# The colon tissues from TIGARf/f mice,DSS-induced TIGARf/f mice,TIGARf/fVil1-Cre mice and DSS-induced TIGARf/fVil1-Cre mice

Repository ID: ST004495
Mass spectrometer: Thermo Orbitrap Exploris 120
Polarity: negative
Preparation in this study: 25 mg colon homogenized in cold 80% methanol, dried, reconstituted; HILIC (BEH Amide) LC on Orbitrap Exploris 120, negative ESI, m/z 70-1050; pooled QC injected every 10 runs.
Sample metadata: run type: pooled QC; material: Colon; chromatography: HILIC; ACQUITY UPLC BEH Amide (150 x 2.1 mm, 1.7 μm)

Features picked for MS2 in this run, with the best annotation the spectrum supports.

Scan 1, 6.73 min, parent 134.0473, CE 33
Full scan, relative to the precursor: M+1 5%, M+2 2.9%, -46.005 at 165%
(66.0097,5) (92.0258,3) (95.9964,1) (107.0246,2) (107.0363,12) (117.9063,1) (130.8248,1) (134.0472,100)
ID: The ion is C5H4N5-.
Peak assignments: 134.0472 C5H4N5- precursor; 107.0363 C4H3N4- loss of HCN; 92.0258 C4H2N3- loss of CH2N2

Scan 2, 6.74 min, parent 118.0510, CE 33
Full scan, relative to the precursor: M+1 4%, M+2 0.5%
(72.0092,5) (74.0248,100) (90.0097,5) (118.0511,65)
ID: Best structure, with high confidence: threonine, CC(O)C(N)C(=O)O (C4H9NO3, [M-H]-). Likely class: Carboxylic acids and derivatives.
Structure candidates for C4H9NO3 [M-H]-, most likely first: threonine, CC(O)C(N)C(=O)O (0.91); none of these (0.09)
Peak assignments: 118.0511 C4H8NO3- precursor; 74.0248 C2H4NO2- glycinate; 72.0092 C2H2NO2- loss of C2H6O

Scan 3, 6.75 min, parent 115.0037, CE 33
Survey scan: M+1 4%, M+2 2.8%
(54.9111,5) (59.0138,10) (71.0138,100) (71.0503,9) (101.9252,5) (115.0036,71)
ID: The ion is C4H3O4-.
Peak assignments: 115.0036 C4H3O4- precursor; 71.0138 C3H3O2- loss of CO2; 59.0138 C2H3O2- loss of C2O2

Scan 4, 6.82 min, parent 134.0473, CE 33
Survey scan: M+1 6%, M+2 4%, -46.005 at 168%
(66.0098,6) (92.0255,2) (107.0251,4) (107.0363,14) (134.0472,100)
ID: The ion is C5H4N5-.
Peak assignments: 134.0472 C5H4N5- precursor; 107.0363 C4H3N4- loss of HCN; 92.0255 C4H2N3- loss of CH2N2

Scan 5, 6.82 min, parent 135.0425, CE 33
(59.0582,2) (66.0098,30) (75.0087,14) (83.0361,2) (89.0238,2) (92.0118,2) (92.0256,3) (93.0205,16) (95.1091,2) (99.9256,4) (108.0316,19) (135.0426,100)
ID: C4H3N6-; most likely C4H4N6 as [M-H]-. No structure assigned.

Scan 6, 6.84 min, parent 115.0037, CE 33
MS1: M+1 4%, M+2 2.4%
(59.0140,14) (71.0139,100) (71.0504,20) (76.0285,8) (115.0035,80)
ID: The ion is C4H3O4-.
Peak assignments: 115.0035 C4H3O4- precursor; 71.0139 C3H3O2- loss of CO2; 59.0140 C2H3O2- loss of C2O2

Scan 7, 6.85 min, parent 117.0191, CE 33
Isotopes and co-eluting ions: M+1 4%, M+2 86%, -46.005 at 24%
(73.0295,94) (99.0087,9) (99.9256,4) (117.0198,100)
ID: The ion is C4H5O4-.
Peak assignments: 117.0198 C4H5O4- precursor; 99.0087 C4H3O3- loss of H2O; 73.0295 C3H5O2- loss of CO2

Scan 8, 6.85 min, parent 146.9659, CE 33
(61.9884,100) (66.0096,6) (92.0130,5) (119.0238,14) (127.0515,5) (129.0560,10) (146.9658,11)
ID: Unknown.

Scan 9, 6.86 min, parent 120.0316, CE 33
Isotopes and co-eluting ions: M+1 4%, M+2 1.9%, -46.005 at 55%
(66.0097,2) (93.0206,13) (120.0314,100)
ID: The ion is C4H2N5-.

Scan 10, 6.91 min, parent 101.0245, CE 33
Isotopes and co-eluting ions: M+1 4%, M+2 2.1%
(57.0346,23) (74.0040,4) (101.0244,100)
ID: The ion is C4H5O3-.
Peak assignments: 101.0244 C4H5O3- precursor; 57.0346 C3H5O- loss of CO2

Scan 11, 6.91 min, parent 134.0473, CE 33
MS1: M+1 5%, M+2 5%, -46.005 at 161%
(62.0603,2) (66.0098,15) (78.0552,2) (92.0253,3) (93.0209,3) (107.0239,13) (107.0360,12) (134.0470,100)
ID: The ion is C5H4N5-.
Peak assignments: 134.0470 C5H4N5- precursor; 107.0360 C4H3N4- loss of HCN; 92.0253 C4H2N3- loss of CH2N2

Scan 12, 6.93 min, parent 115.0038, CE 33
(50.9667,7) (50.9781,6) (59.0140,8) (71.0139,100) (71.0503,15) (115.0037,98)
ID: The ion is C4H3O4-.
Peak assignments: 115.0037 C4H3O4- precursor; 71.0139 C3H3O2- loss of CO2; 59.0140 C2H3O2- loss of C2O2
